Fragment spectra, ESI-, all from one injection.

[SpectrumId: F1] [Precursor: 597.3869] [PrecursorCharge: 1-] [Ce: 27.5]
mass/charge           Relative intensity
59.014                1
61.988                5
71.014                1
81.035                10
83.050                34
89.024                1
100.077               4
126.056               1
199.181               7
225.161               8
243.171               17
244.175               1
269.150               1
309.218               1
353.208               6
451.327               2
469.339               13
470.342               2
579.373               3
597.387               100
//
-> The ion is C30H53N4O8-. Confidence 1.00.
Peak formulas, by exact mass: 597.387: precursor; 469.339: C24H45N4O5-; 451.327: C23H47O8-; 353.208: C18H29N2O5-; 243.171: C12H23N2O3-; 225.161: C12H21N2O2-; 199.181: C11H23N2O-; 100.077: C5H10NO-; 83.050: C5H7O-; 81.035: C5H5O-; 59.014: C2H3O2-

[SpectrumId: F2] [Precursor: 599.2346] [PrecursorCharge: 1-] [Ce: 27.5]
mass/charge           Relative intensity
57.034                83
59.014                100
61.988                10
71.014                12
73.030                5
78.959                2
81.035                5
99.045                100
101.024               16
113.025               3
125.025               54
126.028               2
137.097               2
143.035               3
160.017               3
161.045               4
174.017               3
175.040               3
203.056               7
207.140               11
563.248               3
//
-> The ion is C28H39O14-. Confidence 0.99.
Peak formulas, by exact mass: 207.140: C13H19O2-; 203.056: C8H11O6-; 161.045: C6H9O5-; 125.025: C6H5O3-; 101.024: C4H5O3-; 99.045: C5H7O2-; 81.035: C5H5O-; 73.030: C3H5O2-; 71.014: C3H3O2-; 59.014: C2H3O2-; 57.034: C3H5O-

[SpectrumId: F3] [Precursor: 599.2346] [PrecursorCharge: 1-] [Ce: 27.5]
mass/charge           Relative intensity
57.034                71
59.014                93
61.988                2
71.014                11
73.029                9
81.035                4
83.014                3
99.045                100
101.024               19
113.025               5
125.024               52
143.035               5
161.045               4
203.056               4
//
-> The ion is C28H39O14-. Confidence 0.99.
Peak formulas, by exact mass: 203.056: C8H11O6-; 143.035: C6H7O4-; 125.024: C6H5O3-; 113.025: C5H5O3-; 101.024: C4H5O3-; 99.045: C5H7O2-; 73.029: C3H5O2-; 71.014: C3H3O2-; 59.014: C2H3O2-; 57.034: C3H5O-

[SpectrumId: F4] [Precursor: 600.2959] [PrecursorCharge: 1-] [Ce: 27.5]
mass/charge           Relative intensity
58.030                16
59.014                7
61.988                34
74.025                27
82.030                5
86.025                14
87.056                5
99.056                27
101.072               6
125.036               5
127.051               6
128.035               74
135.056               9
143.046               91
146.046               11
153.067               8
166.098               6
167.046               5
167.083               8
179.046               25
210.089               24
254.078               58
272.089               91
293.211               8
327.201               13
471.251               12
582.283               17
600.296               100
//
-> The ion is C28H46N3O9S-. Class: Carboxylic acids and derivatives. Confidence 0.98.
Peak formulas, by exact mass: 600.296: precursor; 471.251: C26H35N2O6-; 327.201: C18H31O3S-; 272.089: C10H14N3O6-; 254.078: C10H12N3O5-; 210.089: C9H12N3O3-; 179.046: C8H7N2O3-; 167.083: C8H11N2O2-; 167.046: C7H7N2O3-; 166.098: C8H12N3O-; 153.067: C7H9N2O2-; 146.046: C5H8NO4-; 143.046: C5H7N2O3-; 135.056: C7H7N2O-; 128.035: C5H6NO3-; 127.051: C5H7N2O2-; 125.036: C5H5N2O2-; 101.072: C4H9N2O-; 99.056: C4H7N2O-; 87.056: C3H7N2O-; 86.025: C3H4NO2-; 82.030: C4H4NO-; 74.025: C2H4NO2-; 59.014: C2H3O2-; 58.030: C2H4NO-

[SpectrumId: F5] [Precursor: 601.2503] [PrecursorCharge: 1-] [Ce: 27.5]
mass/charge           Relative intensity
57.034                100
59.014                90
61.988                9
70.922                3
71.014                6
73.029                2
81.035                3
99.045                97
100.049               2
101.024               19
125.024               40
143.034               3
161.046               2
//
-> The ion is C28H41O14-. Confidence 1.00.
Peak formulas, by exact mass: 125.024: C6H5O3-; 101.024: C4H5O3-; 99.045: C5H7O2-; 71.014: C3H3O2-; 59.014: C2H3O2-; 57.034: C3H5O-

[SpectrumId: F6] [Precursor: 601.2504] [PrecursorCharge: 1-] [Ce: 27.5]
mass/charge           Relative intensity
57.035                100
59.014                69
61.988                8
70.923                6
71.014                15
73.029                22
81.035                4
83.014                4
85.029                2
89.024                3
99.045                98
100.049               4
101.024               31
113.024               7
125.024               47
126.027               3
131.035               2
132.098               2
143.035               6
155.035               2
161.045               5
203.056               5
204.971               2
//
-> The ion is C28H41O14-. Confidence 1.00.
Peak formulas, by exact mass: 203.056: C8H11O6-; 161.045: C6H9O5-; 143.035: C6H7O4-; 125.024: C6H5O3-; 113.024: C5H5O3-; 101.024: C4H5O3-; 99.045: C5H7O2-; 83.014: C4H3O2-; 81.035: C5H5O-; 73.029: C3H5O2-; 71.014: C3H3O2-; 59.014: C2H3O2-; 57.035: C3H5O-

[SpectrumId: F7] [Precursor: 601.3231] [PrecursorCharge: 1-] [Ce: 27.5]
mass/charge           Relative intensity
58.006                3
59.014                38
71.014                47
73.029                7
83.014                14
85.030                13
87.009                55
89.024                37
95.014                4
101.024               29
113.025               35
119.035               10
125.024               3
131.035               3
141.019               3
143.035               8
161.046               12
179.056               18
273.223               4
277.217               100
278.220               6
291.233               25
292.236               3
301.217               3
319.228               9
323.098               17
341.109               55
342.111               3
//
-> The ion is C30H49O12-. Confidence 0.98.
Peak formulas, by exact mass: 341.109: C12H21O11-; 323.098: C12H19O10-; 319.228: C20H31O3-; 291.233: C19H31O2-; 277.217: C18H29O2-; 273.223: C19H29O-; 179.056: C6H11O6-; 161.046: C6H9O5-; 143.035: C6H7O4-; 119.035: C4H7O4-; 113.025: C5H5O3-; 101.024: C4H5O3-; 95.014: C5H3O2-; 89.024: C3H5O3-; 87.009: C3H3O3-; 85.030: C4H5O2-; 83.014: C4H3O2-; 73.029: C3H5O2-; 71.014: C3H3O2-; 59.014: C2H3O2-

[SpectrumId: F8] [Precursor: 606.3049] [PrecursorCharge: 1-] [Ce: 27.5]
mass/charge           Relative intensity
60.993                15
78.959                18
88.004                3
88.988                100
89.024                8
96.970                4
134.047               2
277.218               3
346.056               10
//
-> Formula C28H50NO11P ([M-H]-), rings plus double bonds: 5. No structure assigned.
Peak formulas, by exact mass: 346.056: C9H17NO11P-; 96.970: H2O4P-; 89.024: C3H5O3-; 88.988: C2HO4-; 78.959: O3P-; 60.993: CHO3-

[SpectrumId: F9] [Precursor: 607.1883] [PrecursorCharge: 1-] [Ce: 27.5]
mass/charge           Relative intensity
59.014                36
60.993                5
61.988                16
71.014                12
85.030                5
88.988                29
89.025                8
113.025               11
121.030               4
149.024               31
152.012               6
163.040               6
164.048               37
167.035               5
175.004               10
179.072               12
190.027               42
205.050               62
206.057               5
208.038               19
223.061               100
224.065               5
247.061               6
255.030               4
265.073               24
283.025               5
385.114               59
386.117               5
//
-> The ion is C25H35O17-. Confidence 0.99.
Peak formulas, by exact mass: 385.114: C17H21O10-; 265.073: C13H13O6-; 247.061: C13H11O5-; 223.061: C11H11O5-; 208.038: C10H8O5-•; 205.050: C11H9O4-; 190.027: C10H6O4-•; 179.072: C10H11O3-; 167.035: C8H7O4-; 164.048: C9H8O3-•; 163.040: C9H7O3-; 149.024: C8H5O3-; 121.030: C7H5O2-; 113.025: C5H5O3-; 89.025: C3H5O3-; 88.988: C2HO4-; 85.030: C4H5O2-; 71.014: C3H3O2-; 60.993: CHO3-; 59.014: C2H3O2-

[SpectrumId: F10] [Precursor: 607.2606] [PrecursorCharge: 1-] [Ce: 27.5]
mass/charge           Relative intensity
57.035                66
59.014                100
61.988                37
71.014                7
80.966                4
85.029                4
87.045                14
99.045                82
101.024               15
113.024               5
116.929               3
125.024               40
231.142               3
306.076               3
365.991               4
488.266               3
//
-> The ion is C27H43O15-. Confidence 0.98.
Peak formulas, by exact mass: 125.024: C6H5O3-; 113.024: C5H5O3-; 101.024: C4H5O3-; 99.045: C5H7O2-; 87.045: C4H7O2-; 85.029: C4H5O2-; 71.014: C3H3O2-; 59.014: C2H3O2-; 57.035: C3H5O-

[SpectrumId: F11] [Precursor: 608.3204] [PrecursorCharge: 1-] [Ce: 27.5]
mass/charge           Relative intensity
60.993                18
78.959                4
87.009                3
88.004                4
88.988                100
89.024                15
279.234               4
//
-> C28H51NO11P- fits the precursor and fragments; [M-H]- of C28H52NO11P. Structure not assigned.
Peak formulas, by exact mass: 89.024: C3H5O3-; 88.988: C2HO4-; 88.004: C2H2NO3-; 60.993: CHO3-

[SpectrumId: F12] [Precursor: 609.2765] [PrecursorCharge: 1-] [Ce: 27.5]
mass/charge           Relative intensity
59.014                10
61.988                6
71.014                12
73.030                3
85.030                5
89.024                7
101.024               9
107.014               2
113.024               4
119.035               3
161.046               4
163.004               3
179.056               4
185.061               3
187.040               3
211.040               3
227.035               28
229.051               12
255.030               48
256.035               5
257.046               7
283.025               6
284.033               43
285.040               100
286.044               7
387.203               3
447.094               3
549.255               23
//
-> Likely formula C25H42O13 ([M+CH3COO]-, ion C27H45O15-). Confidence 0.94.
Peak formulas, by exact mass: 549.255: C25H41O13- loss of C2H4O2; 285.040: C15H9O6-; 284.033: C15H8O6-•; 257.046: C14H9O5-; 229.051: C13H9O4-; 227.035: C13H7O4-; 179.056: C6H11O6-; 161.046: C6H9O5-; 113.024: C5H5O3-; 101.024: C4H5O3-; 89.024: C3H5O3-; 85.030: C4H5O2-; 71.014: C3H3O2-; 59.014: C2H3O2-

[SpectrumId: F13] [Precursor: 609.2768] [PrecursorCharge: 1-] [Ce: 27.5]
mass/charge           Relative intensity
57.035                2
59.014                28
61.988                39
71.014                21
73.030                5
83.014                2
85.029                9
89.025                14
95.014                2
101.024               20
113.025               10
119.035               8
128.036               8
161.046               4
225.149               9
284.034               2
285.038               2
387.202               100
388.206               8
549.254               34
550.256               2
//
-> The ion is C27H45O15-. Confidence 0.99.
Peak formulas, by exact mass: 387.202: C19H31O8-; 225.149: C13H21O3-; 119.035: C4H7O4-; 113.025: C5H5O3-; 101.024: C4H5O3-; 89.025: C3H5O3-; 85.029: C4H5O2-; 73.030: C3H5O2-; 71.014: C3H3O2-; 59.014: C2H3O2-

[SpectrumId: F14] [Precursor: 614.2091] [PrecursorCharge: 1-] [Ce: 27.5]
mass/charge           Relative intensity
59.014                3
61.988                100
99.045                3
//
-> Level 4: C27H36NO15-.

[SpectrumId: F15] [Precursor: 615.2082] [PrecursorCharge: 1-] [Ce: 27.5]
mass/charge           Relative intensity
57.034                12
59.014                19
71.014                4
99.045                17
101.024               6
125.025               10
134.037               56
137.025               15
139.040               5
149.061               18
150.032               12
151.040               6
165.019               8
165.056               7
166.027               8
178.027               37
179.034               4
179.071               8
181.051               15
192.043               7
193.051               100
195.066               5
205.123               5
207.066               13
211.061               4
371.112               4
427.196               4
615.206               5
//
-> Likely formula C31H36O13 ([M-H]-, ion C31H35O13-). Confidence 0.96.
Peak formulas, by exact mass: 615.206: precursor; 207.066: C11H11O4-; 205.123: C13H17O2-; 195.066: C10H11O4-; 193.051: C10H9O4-; 181.051: C9H9O4-; 179.071: C10H11O3-; 178.027: C9H6O4-•; 165.056: C9H9O3-; 165.019: C8H5O4-; 151.040: C8H7O3-; 150.032: C8H6O3-•; 149.061: C9H9O2-; 139.040: C7H7O3-; 137.025: C7H5O3-; 134.037: C8H6O2-•; 125.025: C6H5O3-; 101.024: C4H5O3-; 99.045: C5H7O2-; 71.014: C3H3O2-; 59.014: C2H3O2-; 57.034: C3H5O-

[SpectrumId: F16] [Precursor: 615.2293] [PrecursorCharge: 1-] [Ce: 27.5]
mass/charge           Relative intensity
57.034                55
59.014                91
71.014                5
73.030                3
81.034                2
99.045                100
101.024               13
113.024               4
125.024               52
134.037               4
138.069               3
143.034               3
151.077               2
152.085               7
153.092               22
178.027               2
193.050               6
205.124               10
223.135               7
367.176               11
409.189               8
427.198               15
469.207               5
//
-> Likely formula C28H40O15 ([M-H]-, ion C28H39O15-). Confidence 0.97.
Peak formulas, by exact mass: 427.198: C21H31O9-; 367.176: C19H27O7-; 223.135: C13H19O3-; 205.124: C13H17O2-; 193.050: C10H9O4-; 153.092: C9H13O2-; 125.024: C6H5O3-; 113.024: C5H5O3-; 101.024: C4H5O3-; 99.045: C5H7O2-; 71.014: C3H3O2-; 59.014: C2H3O2-; 57.034: C3H5O-

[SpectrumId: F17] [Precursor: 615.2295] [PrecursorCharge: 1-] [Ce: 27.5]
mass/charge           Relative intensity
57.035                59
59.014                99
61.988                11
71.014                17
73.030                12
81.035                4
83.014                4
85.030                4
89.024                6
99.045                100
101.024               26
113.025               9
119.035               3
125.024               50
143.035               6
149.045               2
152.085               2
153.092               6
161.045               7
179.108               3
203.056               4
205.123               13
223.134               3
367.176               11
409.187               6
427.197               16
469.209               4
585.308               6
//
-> The ion is C28H39O15-. Confidence 1.00.
Peak formulas, by exact mass: 427.197: C21H31O9-; 409.187: C21H29O8-; 367.176: C19H27O7-; 205.123: C13H17O2-; 203.056: C8H11O6-; 161.045: C6H9O5-; 153.092: C9H13O2-; 143.035: C6H7O4-; 125.024: C6H5O3-; 113.025: C5H5O3-; 101.024: C4H5O3-; 99.045: C5H7O2-; 89.024: C3H5O3-; 85.030: C4H5O2-; 83.014: C4H3O2-; 73.030: C3H5O2-; 71.014: C3H3O2-; 59.014: C2H3O2-; 57.035: C3H5O-

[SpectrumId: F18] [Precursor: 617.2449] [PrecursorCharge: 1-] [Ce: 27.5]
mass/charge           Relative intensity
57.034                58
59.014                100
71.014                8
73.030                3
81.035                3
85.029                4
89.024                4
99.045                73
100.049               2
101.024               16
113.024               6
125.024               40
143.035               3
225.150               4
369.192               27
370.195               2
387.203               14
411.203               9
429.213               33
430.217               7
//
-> The ion is C28H41O15-. Class: Saccharolipids. Confidence 1.00.
Peak formulas, by exact mass: 429.213: C21H33O9-; 411.203: C21H31O8-; 387.203: C19H31O8-; 369.192: C19H29O7-; 225.150: C13H21O3-; 125.024: C6H5O3-; 113.024: C5H5O3-; 101.024: C4H5O3-; 99.045: C5H7O2-; 85.029: C4H5O2-; 71.014: C3H3O2-; 59.014: C2H3O2-; 57.034: C3H5O-

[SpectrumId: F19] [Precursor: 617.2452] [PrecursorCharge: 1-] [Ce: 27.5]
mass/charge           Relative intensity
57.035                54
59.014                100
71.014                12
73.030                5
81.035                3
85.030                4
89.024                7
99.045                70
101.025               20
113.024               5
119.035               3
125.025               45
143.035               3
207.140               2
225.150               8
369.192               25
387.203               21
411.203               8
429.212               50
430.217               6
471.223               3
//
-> The ion is C28H41O15-. Confidence 1.00.
Peak formulas, by exact mass: 429.212: C21H33O9-; 411.203: C21H31O8-; 387.203: C19H31O8-; 369.192: C19H29O7-; 225.150: C13H21O3-; 125.025: C6H5O3-; 113.024: C5H5O3-; 101.025: C4H5O3-; 99.045: C5H7O2-; 89.024: C3H5O3-; 73.030: C3H5O2-; 71.014: C3H3O2-; 59.014: C2H3O2-; 57.035: C3H5O-

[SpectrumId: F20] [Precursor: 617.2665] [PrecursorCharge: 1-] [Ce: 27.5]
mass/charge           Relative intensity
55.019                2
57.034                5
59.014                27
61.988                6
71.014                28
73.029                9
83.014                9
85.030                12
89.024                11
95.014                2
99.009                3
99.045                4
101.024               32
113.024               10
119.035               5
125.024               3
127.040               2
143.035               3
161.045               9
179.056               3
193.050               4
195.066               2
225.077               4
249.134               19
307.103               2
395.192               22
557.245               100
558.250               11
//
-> Formula C24H44O15 ([M+HCOO]-), rings plus double bonds: 3. No structure assigned.
Peak formulas, by exact mass: 557.245: C23H41O15- loss of C2H4O2; 395.192: C17H31O10-; 249.134: C11H21O6-; 161.045: C6H9O5-; 119.035: C4H7O4-; 113.024: C5H5O3-; 101.024: C4H5O3-; 99.045: C5H7O2-; 89.024: C3H5O3-; 85.030: C4H5O2-; 83.014: C4H3O2-; 73.029: C3H5O2-; 71.014: C3H3O2-; 59.014: C2H3O2-; 57.034: C3H5O-

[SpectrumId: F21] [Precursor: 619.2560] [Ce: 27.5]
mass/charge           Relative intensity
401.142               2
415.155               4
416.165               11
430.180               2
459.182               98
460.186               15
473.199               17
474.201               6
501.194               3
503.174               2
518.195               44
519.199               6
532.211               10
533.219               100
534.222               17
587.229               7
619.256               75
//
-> No annotation.

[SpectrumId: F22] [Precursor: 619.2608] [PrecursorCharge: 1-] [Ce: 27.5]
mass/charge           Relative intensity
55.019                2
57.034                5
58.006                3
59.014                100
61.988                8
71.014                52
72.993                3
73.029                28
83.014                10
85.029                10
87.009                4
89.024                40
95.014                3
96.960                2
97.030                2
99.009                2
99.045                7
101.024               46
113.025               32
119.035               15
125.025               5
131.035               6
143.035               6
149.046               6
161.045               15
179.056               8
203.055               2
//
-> The ion is C28H43O15-. Confidence 0.99.
Peak formulas, by exact mass: 179.056: C6H11O6-; 161.045: C6H9O5-; 149.046: C5H9O5-; 143.035: C6H7O4-; 131.035: C5H7O4-; 125.025: C6H5O3-; 119.035: C4H7O4-; 113.025: C5H5O3-; 101.024: C4H5O3-; 99.045: C5H7O2-; 89.024: C3H5O3-; 85.029: C4H5O2-; 83.014: C4H3O2-; 73.029: C3H5O2-; 71.014: C3H3O2-; 59.014: C2H3O2-; 57.034: C3H5O-

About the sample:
Species named by the depositors: Allium macrostemon
MS platform: Q Exactive
Dataset: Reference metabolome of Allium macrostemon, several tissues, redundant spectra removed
